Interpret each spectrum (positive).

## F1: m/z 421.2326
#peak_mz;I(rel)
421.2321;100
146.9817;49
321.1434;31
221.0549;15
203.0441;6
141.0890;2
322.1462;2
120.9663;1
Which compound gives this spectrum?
Likely formula C18H39O7P ([M+Na]+, ion C18H39NaO7P+). Likely class: Organic phosphoric acids and derivatives. RT = 6.5 min.
Candidates for C18H39O7P [M+Na]+, with the chance of each: Tri(butoxyethyl)phosphate, CCCCOCCOP(=O)(OCCOCCCC)OCCOCCCC: 0.17 | something else: 0.83
Assigned peaks: m/z 421.2321 C18H39NaO7P+ (precursor) | m/z 321.1434 C12H27NaO6P+ | m/z 221.0549 C6H15NaO5P+ | m/z 203.0441 C6H13NaO4P+ | m/z 146.9817 C2H5NaO4P+

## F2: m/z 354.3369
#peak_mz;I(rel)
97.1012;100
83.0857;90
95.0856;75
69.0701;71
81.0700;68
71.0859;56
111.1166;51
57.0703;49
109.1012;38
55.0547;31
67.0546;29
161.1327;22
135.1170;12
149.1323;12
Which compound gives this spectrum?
Composition C22H44NO2+; not identified further. RT = 6.6 min.
Assigned peaks: m/z 161.1327 C12H17+ | m/z 149.1323 C11H17+ | m/z 135.1170 C10H15+ | m/z 111.1166 C8H15+ | m/z 109.1012 C8H13+ | m/z 97.1012 C7H13+ | m/z 95.0856 C7H11+ | m/z 83.0857 C6H11+ | m/z 81.0700 C6H9+ | m/z 71.0859 C5H11+ | m/z 69.0701 C5H9+ | m/z 67.0546 C5H7+ | m/z 57.0703 C4H9+ | m/z 55.0547 C4H7+

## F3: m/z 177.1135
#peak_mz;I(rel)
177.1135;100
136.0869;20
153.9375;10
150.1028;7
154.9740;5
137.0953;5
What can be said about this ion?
Composition C9H13N4+; not identified further. RT = 6.7 min.
Assigned peaks: m/z 177.1135 C9H13N4+ (precursor) | m/z 150.1028 C8H12N3+ (loss of HCN) | m/z 137.0953 C7H11N3+• | m/z 136.0869 C7H10N3+ (loss of C2H3N)

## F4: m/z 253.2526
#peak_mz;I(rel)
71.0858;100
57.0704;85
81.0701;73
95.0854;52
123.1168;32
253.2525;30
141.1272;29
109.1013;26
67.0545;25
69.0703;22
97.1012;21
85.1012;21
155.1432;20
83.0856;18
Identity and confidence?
Composition C17H33O+; not identified further. Likely class: Fatty Acyls. RT = 6.9 min.
Assigned peaks: m/z 253.2525 C17H33O+ (precursor) | m/z 155.1432 C10H19O+ (loss of C7H14) | m/z 141.1272 C9H17O+ | m/z 123.1168 C9H15+ | m/z 109.1013 C8H13+ | m/z 97.1012 C7H13+ | m/z 95.0854 C7H11+ | m/z 85.1012 C6H13+ | m/z 83.0856 C6H11+ | m/z 81.0701 C6H9+ | m/z 71.0858 C5H11+ | m/z 69.0703 C5H9+ | m/z 67.0545 C5H7+ | m/z 57.0704 C4H9+

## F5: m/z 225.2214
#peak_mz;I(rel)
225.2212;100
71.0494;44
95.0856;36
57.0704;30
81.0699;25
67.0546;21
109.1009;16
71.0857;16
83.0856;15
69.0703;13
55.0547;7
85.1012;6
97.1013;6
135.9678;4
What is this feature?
Composition C15H29O+; not identified further. RT = 6.9 min.
Assigned peaks: m/z 225.2212 C15H29O+ (precursor) | m/z 109.1009 C8H13+ | m/z 97.1013 C7H13+ | m/z 95.0856 C7H11+ | m/z 85.1012 C6H13+ | m/z 83.0856 C6H11+ | m/z 81.0699 C6H9+ | m/z 71.0857 C5H11+ | m/z 71.0494 C4H7O+ | m/z 69.0703 C5H9+ | m/z 67.0546 C5H7+ | m/z 57.0704 C4H9+ | m/z 55.0547 C4H7+

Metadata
Acquired on: Q Exactive
Method: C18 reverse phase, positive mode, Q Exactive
Run type: blank
Data set: ONR Primary - plasma
Keywords: GNPS, sleep, metabolomics
